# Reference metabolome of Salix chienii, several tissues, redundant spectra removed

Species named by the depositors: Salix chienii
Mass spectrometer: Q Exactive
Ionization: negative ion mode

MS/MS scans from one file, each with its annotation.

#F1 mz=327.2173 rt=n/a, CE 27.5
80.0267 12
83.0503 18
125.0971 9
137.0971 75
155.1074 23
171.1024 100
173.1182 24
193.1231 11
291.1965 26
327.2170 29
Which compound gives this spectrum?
The ion is C18H31O5-. Class: Fatty Acyls. (p = 1.00).
Fragment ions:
  80.0267 C5H4O-•
  83.0503 C5H7O-
  125.0971 C8H13O-
  137.0971 C9H13O-
  155.1074 C9H15O2-
  171.1024 C9H15O3-
  173.1182 C9H17O3-
  193.1231 C12H17O2-
  291.1965 C18H27O3- (loss of 2 H2O)
  327.2170 C18H31O5- (precursor)

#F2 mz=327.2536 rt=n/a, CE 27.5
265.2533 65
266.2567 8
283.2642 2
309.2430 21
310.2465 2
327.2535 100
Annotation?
Likely formula C19H36O4 ([M-H]-, ion C19H35O4-). Class: Fatty Acyls. (p = 0.99).
Possible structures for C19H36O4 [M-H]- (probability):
  Nonadecandioic acid, O=C(O)CCCCCCCCCCCCCCCCCC(=O)O 45%
  4-propan-2-ylhexadecanedioic acid, CC(C)C(CCCCCCCCCCCC(=O)O)CCC(=O)O 4%
  not listed 51%
Fragment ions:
  265.2533 C18H33O- (loss of CH2O3)
  309.2430 C19H33O3- (loss of H2O)
  327.2535 C19H35O4- (precursor)

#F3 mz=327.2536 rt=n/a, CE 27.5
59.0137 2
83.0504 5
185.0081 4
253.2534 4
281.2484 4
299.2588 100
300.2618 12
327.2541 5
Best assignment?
Likely formula C19H36O4 ([M-H]-, ion C19H35O4-). Class: Fatty Acyls. (p = 0.94).
Possible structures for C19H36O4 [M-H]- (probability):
  9-formyloxyoctadecanoic acid, CCCCCCCCCC(CCCCCCCC(=O)O)OC=O 23%
  10-formyloxyoctadecanoic acid, CCCCCCCCC(CCCCCCCCC(=O)O)OC=O 20%
  9-(2-formyloxyethyl)-2-methylpentadecanoic acid, CCCCCCC(CCCCCCC(C)C(=O)O)CCOC=O 9%
  formyl 12-hydroxyoctadecanoate, CCCCCCC(O)CCCCCCCCCCC(=O)OC=O 7%
  2-formyloxyoctadecanoic acid, CCCCCCCCCCCCCCCCC(OC=O)C(=O)O 5%
  not listed 36%
Fragment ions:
  83.0504 C5H7O-
  281.2484 C18H33O2- (loss of CH2O2)
  299.2588 C18H35O3- (loss of CO)
  327.2541 C19H35O4- (precursor)

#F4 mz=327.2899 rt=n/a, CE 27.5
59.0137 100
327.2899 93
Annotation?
The ion is C20H39O3-. (p = 1.00).
Fragment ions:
  59.0137 C2H3O2-
  327.2899 C20H39O3- (precursor)

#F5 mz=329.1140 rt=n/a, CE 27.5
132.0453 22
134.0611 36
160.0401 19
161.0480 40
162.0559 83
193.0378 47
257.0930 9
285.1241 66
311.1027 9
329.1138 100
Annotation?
Likely formula C17H18N2O5 ([M-H]-, ion C17H17N2O5-). (p = 0.98).
Fragment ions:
  132.0453 C8H6NO-
  134.0611 C8H8NO-
  160.0401 C9H6NO2-
  161.0480 C9H7NO2-•
  162.0559 C9H8NO2-
  193.0378 C9H7NO4-•
  257.0930 C14H13N2O3- (loss of C3H4O2)
  285.1241 C16H17N2O3- (loss of CO2)
  329.1138 C17H17N2O5- (precursor)

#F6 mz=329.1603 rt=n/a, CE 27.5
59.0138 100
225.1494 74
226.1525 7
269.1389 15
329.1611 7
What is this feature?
The ion is C16H25O7-. (p = 1.00).
Fragment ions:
  59.0138 C2H3O2-
  225.1494 C13H21O3-
  269.1389 C14H21O5- (loss of C2H4O2)
  329.1611 C16H25O7- (precursor)

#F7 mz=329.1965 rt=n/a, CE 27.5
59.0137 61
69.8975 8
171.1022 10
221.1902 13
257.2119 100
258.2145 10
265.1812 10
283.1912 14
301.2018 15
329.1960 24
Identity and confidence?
The ion is C17H29O6-. (p = 0.95).
Fragment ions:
  59.0137 C2H3O2-
  171.1022 C9H15O3-
  257.2119 C15H29O3- (loss of C2O3)
  265.1812 C16H25O3- (loss of CH2O2 + H2O)
  283.1912 C16H27O4- (loss of CH2O2)
  301.2018 C16H29O5- (loss of CO)
  329.1960 C17H29O6- (precursor)

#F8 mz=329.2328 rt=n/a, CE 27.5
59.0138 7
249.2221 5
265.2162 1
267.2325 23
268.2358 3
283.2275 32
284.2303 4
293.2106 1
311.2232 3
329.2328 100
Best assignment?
The ion is C18H33O5-. Class: Fatty Acyls. (p = 1.00).
Fragment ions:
  59.0138 C2H3O2-
  249.2221 C17H29O- (loss of CH4O4)
  267.2325 C17H31O2- (loss of CH2O3)
  283.2275 C17H31O3- (loss of CH2O2)
  311.2232 C18H31O4- (loss of H2O)
  329.2328 C18H33O5- (precursor)

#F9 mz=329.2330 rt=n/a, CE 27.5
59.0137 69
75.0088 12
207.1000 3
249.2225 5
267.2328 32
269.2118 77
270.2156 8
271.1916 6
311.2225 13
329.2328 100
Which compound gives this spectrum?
The ion is C18H33O5-. (p = 1.00).
Fragment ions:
  59.0137 C2H3O2-
  75.0088 C2H3O3-
  249.2225 C17H29O- (loss of CH4O4)
  267.2328 C17H31O2- (loss of CH2O3)
  269.2118 C16H29O3- (loss of C2H4O2)
  271.1916 C15H27O4- (loss of C3H6O)
  311.2225 C18H31O4- (loss of H2O)
  329.2328 C18H33O5- (precursor)

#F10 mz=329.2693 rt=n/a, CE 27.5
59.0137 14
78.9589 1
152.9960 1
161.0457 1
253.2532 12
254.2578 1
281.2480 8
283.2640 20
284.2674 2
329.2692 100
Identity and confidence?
The ion is C19H37O4-. (p = 1.00).
Fragment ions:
  59.0137 C2H3O2-
  253.2532 C17H33O- (loss of C2H4O3)
  281.2480 C18H33O2- (loss of CH4O2)
  283.2640 C18H35O2- (loss of CH2O2)
  329.2692 C19H37O4- (precursor)

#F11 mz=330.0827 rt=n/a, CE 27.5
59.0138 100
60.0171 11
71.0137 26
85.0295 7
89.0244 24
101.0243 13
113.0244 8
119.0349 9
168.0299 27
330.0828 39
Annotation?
Likely formula C13H17NO9 ([M-H]-, ion C13H16NO9-). (p = 0.99).
Possible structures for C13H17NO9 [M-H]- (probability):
  O=[N+]([O-])c1ccc(O)c(COC2OC(CO)C(O)C(O)C2O)c1 (in silico) 15%
  not listed 85%
Fragment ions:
  59.0138 C2H3O2-
  71.0137 C3H3O2-
  85.0295 C4H5O2-
  89.0244 C3H5O3-
  101.0243 C4H5O3-
  113.0244 C5H5O3-
  119.0349 C4H7O4-
  168.0299 C7H6NO4-
  330.0828 C13H16NO9- (precursor)

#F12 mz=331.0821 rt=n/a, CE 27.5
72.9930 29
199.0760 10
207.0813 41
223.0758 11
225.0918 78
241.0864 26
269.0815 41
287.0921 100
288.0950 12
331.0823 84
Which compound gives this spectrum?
The ion is C17H15O7-. (p = 1.00).
Fragment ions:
  72.9930 C2HO3-
  199.0760 C13H11O2-
  207.0813 C15H11O-
  225.0918 C15H13O2-
  241.0864 C15H13O3- (loss of C2H2O4)
  269.0815 C16H13O4- (loss of CH2O3)
  287.0921 C16H15O5- (loss of CO2)
  331.0823 C17H15O7- (precursor)
